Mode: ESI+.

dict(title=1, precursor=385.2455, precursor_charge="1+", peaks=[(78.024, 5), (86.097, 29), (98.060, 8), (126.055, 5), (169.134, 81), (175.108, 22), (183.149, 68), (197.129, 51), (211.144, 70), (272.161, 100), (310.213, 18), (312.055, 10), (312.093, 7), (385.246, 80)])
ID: Ion C18H33N4O5+, likely [M+H]+ of C18H32N4O5; structure open. Estimated probability 1.00. Retention time: 178 s.
Peak assignments: 86.097 C5H12N+; 98.060 C5H8NO+; 126.055 C6H8NO2+; 169.134 C9H17N2O+; 175.108 C7H15N2O3+; 183.149 C10H19N2O+; 197.129 C10H17N2O2+; 211.144 C11H19N2O2+; 272.161 C12H22N3O4+; 310.213 C16H28N3O3+ (loss of C2H5NO2); 385.246 C18H33N4O5+ precursor
Possible structures for C18H32N4O5 [M+H]+ (probability): 0.07 CCC(C)C(N)C(=O)N1CCCC1C(=O)NC(C(=O)NCC(=O)O)C(C)C (in silico); 0.04 CC(C)CC(N)C(=O)N1CCCC1C(=O)NC(C(=O)NCC(=O)O)C(C)C (in silico); 0.89 other

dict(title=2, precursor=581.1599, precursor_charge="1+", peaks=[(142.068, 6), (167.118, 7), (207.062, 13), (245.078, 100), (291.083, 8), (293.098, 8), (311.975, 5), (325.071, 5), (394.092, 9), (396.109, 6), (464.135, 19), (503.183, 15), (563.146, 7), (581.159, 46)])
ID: C22H26FN8O8S+ fits the precursor and fragments; [M+H]+ of C22H25FN8O8S. Structure not assigned. Retention time: 162 s.
Peak assignments: 142.068 C7H12NS+; 167.118 C9H15N2O+; 207.062 C7H7N6O2+; 503.183 C21H24FN8O6+ (loss of CH2O2S); 563.146 C22H24FN8O7S+ (loss of H2O); 581.159 C22H26FN8O8S+ precursor

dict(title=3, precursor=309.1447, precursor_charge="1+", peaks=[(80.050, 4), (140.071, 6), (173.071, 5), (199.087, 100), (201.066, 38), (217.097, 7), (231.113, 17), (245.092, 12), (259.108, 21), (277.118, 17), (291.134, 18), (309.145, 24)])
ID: Ion C15H21N2O5+, likely [M+H]+ of C15H20N2O5; structure open. Estimated probability 0.97. Retention time: 207 s.
Peak assignments: 80.050 C5H6N+; 140.071 C7H10NO2+; 173.071 C10H9N2O+; 199.087 C12H11N2O+; 217.097 C12H13N2O2+ (loss of C3H8O3); 231.113 C13H15N2O2+ (loss of C2H6O3); 245.092 C13H13N2O3+ (loss of C2H8O2); 259.108 C14H15N2O3+ (loss of CH6O2); 277.118 C14H17N2O4+ (loss of CH4O); 291.134 C15H19N2O4+ (loss of H2O); 309.145 C15H21N2O5+ precursor

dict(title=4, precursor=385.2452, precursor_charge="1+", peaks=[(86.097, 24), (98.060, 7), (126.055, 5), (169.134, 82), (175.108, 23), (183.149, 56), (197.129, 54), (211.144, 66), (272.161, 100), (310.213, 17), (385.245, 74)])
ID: Ion C18H33N4O5+, likely [M+H]+ of C18H32N4O5; structure open. Estimated probability 1.00. Retention time: 198 s.
Peak assignments: 86.097 C5H12N+; 98.060 C5H8NO+; 126.055 C6H8NO2+; 169.134 C9H17N2O+; 175.108 C7H15N2O3+; 183.149 C10H19N2O+; 197.129 C10H17N2O2+; 211.144 C11H19N2O2+; 272.161 C12H22N3O4+; 310.213 C16H28N3O3+ (loss of C2H5NO2); 385.245 C18H33N4O5+ precursor
Possible structures for C18H32N4O5 [M+H]+ (probability): 0.07 CCC(C)C(N)C(=O)N1CCCC1C(=O)NC(C(=O)NCC(=O)O)C(C)C (in silico); 0.04 CC(C)CC(N)C(=O)N1CCCC1C(=O)NC(C(=O)NCC(=O)O)C(C)C (in silico); 0.89 other

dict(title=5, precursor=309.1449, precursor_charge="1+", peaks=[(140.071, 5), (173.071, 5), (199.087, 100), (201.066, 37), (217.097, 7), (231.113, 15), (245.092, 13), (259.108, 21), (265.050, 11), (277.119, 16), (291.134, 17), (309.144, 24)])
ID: Ion C15H21N2O5+, likely [M+H]+ of C15H20N2O5; structure open. Estimated probability 0.97. Retention time: 196 s.
Peak assignments: 140.071 C7H10NO2+; 173.071 C10H9N2O+; 199.087 C12H11N2O+; 217.097 C12H13N2O2+ (loss of C3H8O3); 231.113 C13H15N2O2+ (loss of C2H6O3); 245.092 C13H13N2O3+ (loss of C2H8O2); 259.108 C14H15N2O3+ (loss of CH6O2); 277.119 C14H17N2O4+ (loss of CH4O); 291.134 C15H19N2O4+ (loss of H2O); 309.144 C15H21N2O5+ precursor

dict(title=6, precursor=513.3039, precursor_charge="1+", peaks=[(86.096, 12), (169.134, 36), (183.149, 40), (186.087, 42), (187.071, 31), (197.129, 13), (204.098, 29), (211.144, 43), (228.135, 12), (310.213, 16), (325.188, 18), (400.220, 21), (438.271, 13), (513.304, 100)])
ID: Ion C23H41N6O7+, likely [M+H]+ of C23H40N6O7; structure open. Estimated probability 0.99. Retention time: 149 s.
Peak assignments: 86.096 C5H12N+; 169.134 C9H17N2O+; 183.149 C10H19N2O+; 186.087 C7H12N3O3+; 187.071 C7H11N2O4+; 197.129 C10H17N2O2+; 204.098 C7H14N3O4+; 211.144 C11H19N2O2+; 228.135 C10H18N3O3+; 310.213 C16H28N3O3+; 325.188 C15H25N4O4+; 400.220 C17H30N5O6+; 438.271 C21H36N5O5+ (loss of C2H5NO2); 513.304 C23H41N6O7+ precursor

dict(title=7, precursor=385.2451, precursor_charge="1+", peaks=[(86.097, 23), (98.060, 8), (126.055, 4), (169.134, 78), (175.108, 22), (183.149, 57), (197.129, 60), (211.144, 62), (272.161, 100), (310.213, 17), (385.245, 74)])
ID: Ion C18H33N4O5+, likely [M+H]+ of C18H32N4O5; structure open. Estimated probability 1.00. Retention time: 203 s.
Peak assignments: 86.097 C5H12N+; 98.060 C5H8NO+; 126.055 C6H8NO2+; 169.134 C9H17N2O+; 175.108 C7H15N2O3+; 183.149 C10H19N2O+; 197.129 C10H17N2O2+; 211.144 C11H19N2O2+; 272.161 C12H22N3O4+; 310.213 C16H28N3O3+ (loss of C2H5NO2); 385.245 C18H33N4O5+ precursor
Possible structures for C18H32N4O5 [M+H]+ (probability): 0.07 CCC(C)C(N)C(=O)N1CCCC1C(=O)NC(C(=O)NCC(=O)O)C(C)C (in silico); 0.04 CC(C)CC(N)C(=O)N1CCCC1C(=O)NC(C(=O)NCC(=O)O)C(C)C (in silico); 0.89 other

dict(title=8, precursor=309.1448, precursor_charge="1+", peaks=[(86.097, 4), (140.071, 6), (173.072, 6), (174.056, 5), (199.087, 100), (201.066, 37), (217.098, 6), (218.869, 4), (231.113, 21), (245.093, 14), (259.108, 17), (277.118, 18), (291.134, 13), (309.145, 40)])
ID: Ion C15H21N2O5+, likely [M+H]+ of C15H20N2O5; structure open. Estimated probability 0.97. Retention time: 181 s.
Peak assignments: 86.097 C5H12N+; 140.071 C7H10NO2+; 173.072 C10H9N2O+; 174.056 C10H8NO2+; 199.087 C12H11N2O+; 217.098 C12H13N2O2+ (loss of C3H8O3); 231.113 C13H15N2O2+ (loss of C2H6O3); 245.093 C13H13N2O3+ (loss of C2H8O2); 259.108 C14H15N2O3+ (loss of CH6O2); 277.118 C14H17N2O4+ (loss of CH4O); 291.134 C15H19N2O4+ (loss of H2O); 309.145 C15H21N2O5+ precursor

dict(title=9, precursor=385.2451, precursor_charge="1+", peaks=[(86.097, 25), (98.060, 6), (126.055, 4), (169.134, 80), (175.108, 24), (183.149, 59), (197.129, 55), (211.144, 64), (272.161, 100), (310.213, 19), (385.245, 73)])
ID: Ion C18H33N4O5+, likely [M+H]+ of C18H32N4O5; structure open. Class: Polypeptides. Estimated probability 1.00. Retention time: 188 s.
Peak assignments: 86.097 C5H12N+; 98.060 C5H8NO+; 126.055 C6H8NO2+; 169.134 C9H17N2O+; 175.108 C7H15N2O3+; 183.149 C10H19N2O+; 197.129 C10H17N2O2+; 211.144 C11H19N2O2+; 272.161 C12H22N3O4+; 310.213 C16H28N3O3+ (loss of C2H5NO2); 385.245 C18H33N4O5+ precursor
Possible structures for C18H32N4O5 [M+H]+ (probability): 0.07 CCC(C)C(N)C(=O)N1CCCC1C(=O)NC(C(=O)NCC(=O)O)C(C)C (in silico); 0.04 CC(C)CC(N)C(=O)N1CCCC1C(=O)NC(C(=O)NCC(=O)O)C(C)C (in silico); 0.89 other

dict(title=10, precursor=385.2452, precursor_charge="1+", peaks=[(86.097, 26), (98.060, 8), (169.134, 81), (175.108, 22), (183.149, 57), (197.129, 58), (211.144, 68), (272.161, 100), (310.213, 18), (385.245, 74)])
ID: Ion C18H33N4O5+, likely [M+H]+ of C18H32N4O5; structure open. Estimated probability 1.00. Retention time: 183 s.
Peak assignments: 86.097 C5H12N+; 98.060 C5H8NO+; 169.134 C9H17N2O+; 175.108 C7H15N2O3+; 183.149 C10H19N2O+; 197.129 C10H17N2O2+; 211.144 C11H19N2O2+; 272.161 C12H22N3O4+; 310.213 C16H28N3O3+ (loss of C2H5NO2); 385.245 C18H33N4O5+ precursor
Possible structures for C18H32N4O5 [M+H]+ (probability): 0.07 CCC(C)C(N)C(=O)N1CCCC1C(=O)NC(C(=O)NCC(=O)O)C(C)C (in silico); 0.04 CC(C)CC(N)C(=O)N1CCCC1C(=O)NC(C(=O)NCC(=O)O)C(C)C (in silico); 0.89 other

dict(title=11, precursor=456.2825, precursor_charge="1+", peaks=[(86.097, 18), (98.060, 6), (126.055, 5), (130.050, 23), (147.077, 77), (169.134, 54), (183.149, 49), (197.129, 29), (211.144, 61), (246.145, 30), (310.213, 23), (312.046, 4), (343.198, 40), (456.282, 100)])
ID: Ion C21H38N5O6+, likely [M+H]+ of C21H37N5O6; structure open. Estimated probability 1.00. Retention time: 147 s.
Peak assignments: 86.097 C5H12N+; 98.060 C5H8NO+; 126.055 C6H8NO2+; 130.050 C5H8NO3+; 147.077 C5H11N2O3+; 169.134 C9H17N2O+; 183.149 C10H19N2O+; 197.129 C10H17N2O2+; 211.144 C11H19N2O2+; 246.145 C10H20N3O4+; 310.213 C16H28N3O3+; 343.198 C15H27N4O5+; 456.282 C21H38N5O6+ precursor
Possible structures for C21H37N5O6 [M+H]+ (probability): 0.06 CCC(C)C(N)C(=O)N1CCCC1C(=O)NC(C(=O)NC(CCC(N)=O)C(=O)O)C(C)C (in silico); 0.06 CC(C)CC(N)C(=O)N1CCCC1C(=O)NC(C(=O)NC(CCC(N)=O)C(=O)O)C(C)C (in silico); 0.88 other

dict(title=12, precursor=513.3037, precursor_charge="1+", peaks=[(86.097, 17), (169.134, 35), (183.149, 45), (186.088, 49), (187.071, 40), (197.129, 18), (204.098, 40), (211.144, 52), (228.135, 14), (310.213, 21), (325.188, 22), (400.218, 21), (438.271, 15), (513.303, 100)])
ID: Ion C23H41N6O7+, likely [M+H]+ of C23H40N6O7; structure open. Class: Polypeptides. Estimated probability 1.00. Retention time: 154 s.
Peak assignments: 86.097 C5H12N+; 169.134 C9H17N2O+; 183.149 C10H19N2O+; 186.088 C7H12N3O3+; 187.071 C7H11N2O4+; 197.129 C10H17N2O2+; 204.098 C7H14N3O4+; 211.144 C11H19N2O2+; 228.135 C10H18N3O3+; 310.213 C16H28N3O3+; 325.188 C15H25N4O4+; 400.218 C17H30N5O6+; 438.271 C21H36N5O5+ (loss of C2H5NO2); 513.303 C23H41N6O7+ precursor

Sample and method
Species: Escherichia coli
Mass spectrometer: Q Exactive
Method: chelomics
Material: culture extract
Treatment: domoic acid
Strain: Nissle
Title: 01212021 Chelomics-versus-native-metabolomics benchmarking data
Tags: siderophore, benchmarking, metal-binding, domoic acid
